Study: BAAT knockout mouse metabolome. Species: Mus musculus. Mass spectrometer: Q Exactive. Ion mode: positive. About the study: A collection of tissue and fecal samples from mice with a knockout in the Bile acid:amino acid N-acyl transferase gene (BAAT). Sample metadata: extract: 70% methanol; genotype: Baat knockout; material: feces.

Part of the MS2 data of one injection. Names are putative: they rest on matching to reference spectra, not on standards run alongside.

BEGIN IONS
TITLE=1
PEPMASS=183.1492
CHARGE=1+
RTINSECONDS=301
56.942 5
57.070 13 C4H9+
72.081 100 C4H10N+
72.937 4
113.964 22
118.967 6
131.974 14
156.138 8 C9H18NO+
END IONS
Ion formula C10H19N2O+; adduct and structure open. May be an in-source fragment.

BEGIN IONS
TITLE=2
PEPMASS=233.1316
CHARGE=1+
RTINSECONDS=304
57.070 92 C4H9+
72.044 12 C3H6NO+
78.037 8 C2H8NS+
85.065 18 C5H9O+
86.096 25 C5H12N+
102.037 10 C4H8NS+
102.091 4 C5H12NO+
114.037 6 C5H8NS+
114.091 8 C6H12NO+
131.064 5 C5H11N2S+
132.047 15 C5H10NOS+
149.074 33 C5H13N2OS+
156.102 100 C8H14NO2+
215.122 4 C10H19N2OS+
233.132 35 C10H21N2O2S+ (precursor)
END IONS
Likely formula C10H20N2O2S ([M+H]+, ion C10H21N2O2S+). Class: Carboxylic acids and derivatives.
Chance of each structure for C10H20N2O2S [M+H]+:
0.15 CCC(C)C(=O)NCCC(=O)NCCS (in silico)
0.85 other

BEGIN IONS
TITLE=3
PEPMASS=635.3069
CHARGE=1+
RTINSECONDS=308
140.071 20 C7H10NO2+
146.060 17 C9H8NO+
166.086 22 C9H12NO2+
204.065 13 C11H10NO3+
239.117 13 C15H15N2O+
265.133 20 C17H17N2O+
279.112 73 C17H15N2O2+
297.123 52 C17H17N2O3+
309.123 23 C18H17N2O3+
310.132 15 C18H18N2O3+•
337.117 48 C19H17N2O4+
338.124 18 C16H20NO7+
339.132 47 C19H19N2O4+
369.142 16 C17H23NO8+•
371.159 20 C20H23N2O5+
462.201 71 C26H28N3O5+
478.196 15 C26H28N3O6+
603.279 100 C33H39N4O7+
END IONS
Likely formula C34H42N4O8 ([M+H]+, ion C34H43N4O8+). Class: Tetrapyrroles and derivatives.
Chance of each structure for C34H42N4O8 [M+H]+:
0.07 CCC1=C(C)C(=O)NC1Cc1[nH]c2c(c1C)C(=O)C(C(=O)OC)C2c1[nH]c(CC2NC(=O)C(CCO)=C2C)c(C)c1CCC(=O)O (in silico)
0.03 C=CC1=C(C)C(Cc2[nH]c(C3c4[nH]c(CC5NC(=O)C(C)C5CCO)c(C)c4C(=O)C3C(=O)OC)c(CCC(=O)O)c2C)NC1=O (in silico)
0.90 other

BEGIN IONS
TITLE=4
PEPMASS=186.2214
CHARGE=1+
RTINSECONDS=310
57.070 11 C4H9+
59.091 1
74.096 6 C4H12N+
81.070 1
88.076 2
91.061 3
99.088 1
100.967 2
118.967 4
119.975 8
126.054 2
128.144 2 C8H18N+
130.159 18 C8H20N+
186.221 100 C12H28N+ (precursor)
END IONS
Ion formula C12H28N+; adduct and structure open. Class: Organonitrogen compounds.

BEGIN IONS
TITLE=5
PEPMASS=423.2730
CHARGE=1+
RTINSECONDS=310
81.070 18 C6H9+
93.070 10 C7H9+
95.085 11 C7H11+
105.069 11 C8H9+
107.085 10 C8H11+
119.085 10 C9H11+
121.101 17 C9H13+
133.101 10 C10H13+
143.085 13 C11H11+
145.101 18 C11H13+
209.131 13 C16H17+
243.138 13
333.220 21 C24H29O+
343.224 10
351.231 71 C24H31O2+
369.242 100 C24H33O3+
387.252 43 C24H35O4+
405.264 13 C24H37O5+
END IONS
Likely formula C24H38O6 ([M+H]+, ion C24H39O6+). Class: Steroids and steroid derivatives.
Chance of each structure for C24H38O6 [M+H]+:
0.16 CC(CCC(=O)O)C1CCC2C3C(O)CC4CC(O)CCC4(C)C3C(=O)C(O)C12C
0.13 CC(CCC(=O)O)C1CCC2C3C(=O)C(O)C4CC(O)CCC4(C)C3CC(O)C12C
0.71 other

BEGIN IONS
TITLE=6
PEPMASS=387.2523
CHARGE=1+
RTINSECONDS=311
55.054 17 C4H7+
79.054 18 C6H7+
93.070 17 C7H9+
95.085 23 C7H11+
105.070 17 C8H9+
107.085 20 C8H11+
133.101 18 C10H13+
137.059 22 C8H9O2+
145.101 17 C11H13+
157.101 18 C12H13+
183.117 16 C14H15+
195.117 16 C15H15+
223.147 17 C17H19+
243.137 15 C16H19O2+
333.220 30 C24H29O+
351.230 100 C24H31O2+
369.241 80 C24H33O3+
387.250 74 C24H35O4+ (precursor)
END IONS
Ion formula C24H35O4+; adduct and structure open. Class: Steroids and steroid derivatives. Co-elutes with 5, which gives this ion as a fragment: possibly formed in the source.

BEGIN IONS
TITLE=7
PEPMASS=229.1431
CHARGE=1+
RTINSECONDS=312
55.018 10 C3H3O+
55.054 12 C4H7+
67.054 28 C5H7+
69.070 9 C5H9+
79.054 10 C6H7+
81.070 43 C6H9+
93.070 12 C7H9+
97.065 9 C6H9O+
105.070 36 C8H9+
107.085 9 C8H11+
119.085 28 C9H11+
121.101 12 C9H13+
123.117 18 C9H15+
147.117 69 C11H15+
157.101 16 C12H13+
165.127 37 C11H17O+
175.111 24 C12H15O+
229.143 100 C12H21O4+ (precursor)
END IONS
Tentative: FA 12:2;O2 (C12H20O4, [M+H]+). Only the carbons, unsaturation and extra oxygens of the chain are known. Class: fatty acid.

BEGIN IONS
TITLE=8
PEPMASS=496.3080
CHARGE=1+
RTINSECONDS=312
75.026 71 C3H7S+
92.053 13 C3H10NS+
95.085 13 C7H11+
98.060 53 C5H8NO+
108.048 91 C3H10NOS+
157.101 14 C12H13+
185.132 12 C14H17+
209.132 18 C16H17+
317.226 16 C24H29+
335.237 22 C24H31O+
378.279 16 C26H36NO+
396.290 27 C26H38NO2+
414.299 85 C26H40NO3+
432.310 32 C26H42NO4+
442.277 18 C27H40NO2S+
460.287 43 C27H42NO3S+
478.297 100 C27H44NO4S+
496.307 77 C27H46NO5S+ (precursor)
END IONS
Ion formula C27H46NO5S+; adduct and structure open. Class: Steroids and steroid derivatives.

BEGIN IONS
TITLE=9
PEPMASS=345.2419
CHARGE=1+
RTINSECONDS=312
81.070 21 C6H9+
93.070 19 C7H9+
95.085 18 C7H11+
105.070 22 C8H9+
107.085 19 C8H11+
119.085 19 C9H11+
121.101 22 C9H13+
131.085 19 C10H11+
133.101 19 C10H13+
145.101 20 C11H13+
147.116 23 C11H15+
159.117 38 C12H15+
161.132 21 C12H17+
173.132 17 C13H17+
253.194 65 C19H25+
281.225 19 C21H29+
327.231 100 C22H31O2+
345.241 30 C22H33O3+ (precursor)
END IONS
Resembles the [M+H-H2O]+ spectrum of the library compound (CC1(C(=O)O)CCCC2(C)C1CCC13CC(CCC21)C1(CO)OC31, m/z 317.2111); the precursor differs by +C2H4. Ion formula C22H33O3+. The link is tentative.

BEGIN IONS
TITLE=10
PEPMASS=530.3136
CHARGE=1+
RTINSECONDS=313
81.070 11 C6H9+
93.070 16 C7H9+
95.085 17 C7H11+
105.070 14 C8H9+
119.085 12 C9H11+
124.043 100 C3H10NO2S+
145.101 10 C11H13+
157.101 11 C12H13+
169.101 14 C13H13+
206.084 13 C8H16NO3S+
209.131 18 C16H17+
227.143 12 C16H19O+
317.225 25 C24H29+
335.236 62 C24H31O+
353.247 20 C24H33O2+
458.270 39 C27H40NO3S+
476.282 49 C27H42NO4S+
494.292 20 C27H44NO5S+
END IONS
Likely formula C27H47NO7S ([M+H]+, ion C27H48NO7S+). Class: Steroids and steroid derivatives.

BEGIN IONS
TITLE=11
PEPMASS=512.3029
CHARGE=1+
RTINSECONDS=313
81.070 12 C6H9+
93.070 12 C7H9+
95.085 16 C7H11+
105.070 13 C8H9+
107.085 13 C8H11+
119.085 10 C9H11+
124.043 100 C3H10NO2S+
145.101 11 C11H13+
157.101 16 C12H13+
209.132 14 C16H17+
211.147 12 C16H19+
227.143 14 C16H19O+
317.226 28 C24H29+
335.236 61 C24H31O+
353.246 13 C24H33O2+
458.271 46 C27H40NO3S+
476.282 62 C27H42NO4S+
494.291 21 C27H44NO5S+
END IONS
Likely formula C27H45NO6S ([M+H]+, ion C27H46NO6S+). Class: Steroids and steroid derivatives.
Chance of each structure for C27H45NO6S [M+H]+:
0.13 CC(CCC(=O)NCCS(C)(=O)=O)C1CCC2C3C(O)CC4CC(O)CCC4(C)C3CC(=O)C12C (in silico)
0.87 other

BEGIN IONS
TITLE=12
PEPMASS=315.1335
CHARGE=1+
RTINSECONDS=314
69.070 16 C5H9+
81.070 25 C6H9+
85.065 17 C5H9O+
93.070 12 C7H9+
121.101 19 C9H13+
139.111 18 C9H15O+
161.070 10 C9H9N2O+
186.091 23 C12H12NO+
203.128 30
215.118 19 C13H15N2O+
227.117 43 C14H15N2O+
243.112 54 C14H15N2O2+
255.112 100 C15H15N2O2+
259.190 16
269.128 25 C16H17N2O2+
287.138 30 C16H19N2O3+
297.123 51 C17H17N2O3+
315.133 93 C17H19N2O4+ (precursor)
END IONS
Likely formula C17H18N2O4 ([M+H]+, ion C17H19N2O4+).
Chance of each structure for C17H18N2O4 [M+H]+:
0.10 C=CC1=C(C)C(=O)NC1=Cc1[nH]c(C=O)c(CCC(=O)O)c1C
0.06 C=CC1=C(C)C(=Cc2[nH]c(C=O)c(CCC(=O)O)c2C)NC1=O
0.84 other

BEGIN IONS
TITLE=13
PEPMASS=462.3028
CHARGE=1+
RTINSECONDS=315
75.026 100 C3H7S+
81.070 6 C6H9+
92.053 17 C3H10NS+
93.070 6 C7H9+
95.085 5 C7H11+
105.070 7 C8H9+
119.086 5 C9H11+
143.085 6 C11H11+
145.101 6 C11H13+
157.100 6 C12H13+
159.117 5 C12H15+
183.117 8 C14H15+
209.132 9 C16H17+
317.226 8 C24H29+
335.236 19 C24H31O+
426.281 21 C27H40NOS+
444.293 19 C27H42NO2S+
462.305 13 C27H44NO3S+ (precursor)
END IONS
Ion formula probably C27H44NO3S+.

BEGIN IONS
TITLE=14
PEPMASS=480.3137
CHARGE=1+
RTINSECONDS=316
75.026 100 C3H7S+
81.070 5 C6H9+
85.065 6 C5H9O+
92.053 22 C3H10NS+
93.070 5 C7H9+
95.085 5 C7H11+
105.070 7 C8H9+
119.085 6 C9H11+
157.101 10 C12H13+
169.101 6 C13H13+
174.095 6 C8H16NOS+
209.132 11 C16H17+
317.226 7 C24H29+
335.236 19 C24H31O+
426.281 39 C27H40NOS+
444.291 24 C27H42NO2S+
462.302 17 C27H44NO3S+
480.314 7 C27H46NO4S+ (precursor)
END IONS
Ion formula C27H46NO4S+; adduct and structure open. Class: Steroids and steroid derivatives.

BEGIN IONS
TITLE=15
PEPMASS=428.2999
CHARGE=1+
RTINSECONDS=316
95.086 9 C7H11+
107.085 7 C8H11+
143.085 8 C11H11+
145.101 8 C11H13+
169.101 8 C13H13+
170.109 8
171.116 11 C13H15+
183.117 7 C14H15+
197.132 9 C15H17+
211.147 14 C16H19+
239.142 10
257.154 12
279.210 8 C21H27+
293.227 13 C22H29+
321.220 28
339.231 100 C23H31O2+
357.242 59 C23H33O3+
375.252 31 C23H35O4+
END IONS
Likely formula C23H38O6 ([M+NH4]+, ion C23H42NO6+). Class: Steroids and steroid derivatives.

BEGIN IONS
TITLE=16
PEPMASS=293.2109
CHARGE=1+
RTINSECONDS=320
55.054 11 C4H7+
59.049 7 C3H7O+
67.054 13 C5H7+
69.070 6 C5H9+
79.054 12 C6H7+
81.070 14 C6H9+
83.086 6 C6H11+
91.054 6 C7H7+
93.070 9 C7H9+
95.049 6 C6H7O+
95.085 10 C7H11+
101.060 100 C5H9O2+
133.101 8 C10H13+
149.096 6 C10H13O+
153.091 6 C9H13O2+
251.824 5
275.201 16 C18H27O2+
293.210 32 C18H29O3+ (precursor)
END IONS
Ion formula C18H29O3+; adduct and structure open.

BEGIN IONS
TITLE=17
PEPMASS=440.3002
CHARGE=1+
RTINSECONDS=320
67.054 8 C5H7+
81.070 8 C6H9+
93.070 11 C7H9+
95.085 8 C7H11+
105.070 7 C8H9+
107.085 10 C8H11+
109.065 8 C7H9O+
131.085 7 C10H11+
143.085 8 C11H11+
155.070 11 C8H11O3+
157.101 8 C12H13+
169.086 7 C9H13O3+
169.100 7 C13H13+
183.116 6 C14H15+
261.148 6
351.231 14 C24H31O2+
369.242 100 C24H33O3+
387.252 80 C24H35O4+
END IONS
Likely formula C24H38O6 ([M+NH4]+, ion C24H42NO6+). Class: Steroids and steroid derivatives.

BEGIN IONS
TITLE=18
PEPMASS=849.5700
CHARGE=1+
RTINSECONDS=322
81.070 11 C6H9+
93.070 8 C7H9+
95.085 9 C7H11+
99.044 8 C5H7O2+
105.069 8 C8H9+
121.101 10 C9H13+
133.101 8 C10H13+
135.117 9 C10H15+
145.101 13 C11H13+
147.117 11 C11H15+
157.101 16 C12H13+
159.117 13 C12H15+
311.200 9 C21H27O2+
335.236 13 C24H31O+
353.247 67 C24H33O2+
371.257 100 C24H35O3+
389.266 41 C24H37O4+
407.277 10 C24H39O5+
END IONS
Ion formula C48H81O12+; adduct and structure open. Class: Steroids and steroid derivatives.
Chance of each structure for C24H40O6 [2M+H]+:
0.30 CC(CCC(=O)O)C1CCC2C3C(O)C(O)C4CC(O)CCC4(C)C3CC(O)C12C
0.07 1beta-Hydroxycholic acid, CC(CCC(=O)O)C1CCC2C3C(O)CC4CC(O)CC(O)C4(C)C3CC(O)C12C
0.06 2b-Hydroxycholate, CC(CCC(=O)O)C1CCC2C3C(O)CC4CC(O)C(O)CC4(C)C3CC(O)C12C
0.04 CC(CCC(=O)O)C1CCC2C3C(O)CC4(O)CC(O)CCC4(C)C3CC(O)C12C
0.53 other

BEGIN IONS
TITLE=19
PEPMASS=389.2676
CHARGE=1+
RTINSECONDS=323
81.070 27 C6H9+
93.070 24 C7H9+
95.085 30 C7H11+
105.070 26 C8H9+
107.085 26 C8H11+
119.085 20 C9H11+
131.085 21 C10H11+
133.101 23 C10H13+
135.117 20 C10H15+
145.101 21 C11H13+
147.117 23 C11H15+
157.101 33 C12H13+
159.117 32 C12H15+
175.112 19 C12H15O+
335.236 30 C24H31O+
353.246 97 C24H33O2+
371.257 100 C24H35O3+
389.268 38 C24H37O4+ (precursor)
END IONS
Ion formula C24H37O4+; adduct and structure open. Class: Steroids and steroid derivatives.

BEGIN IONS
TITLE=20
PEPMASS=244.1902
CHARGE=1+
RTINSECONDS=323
55.054 13 C4H7+
57.070 8 C4H9+
67.054 8 C5H7+
69.070 13 C5H9+
79.054 4 C6H7+
81.070 18 C6H9+
83.085 17 C6H11+
93.070 6 C7H9+
95.085 12 C7H11+
97.101 8 C7H13+
107.085 8 C8H11+
111.080 6 C7H11O+
121.101 6 C9H13+
163.148 13 C12H19+
180.174 18 C12H22N+
226.180 100 C13H24NO2+
END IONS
Likely formula C13H25NO3 ([M+H]+, ion C13H26NO3+). Class: Fatty Acyls.
Chance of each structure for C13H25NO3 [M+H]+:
0.21 13-amino-13-oxotridecanoic acid, NC(=O)CCCCCCCCCCCC(=O)O (in silico)
0.79 other
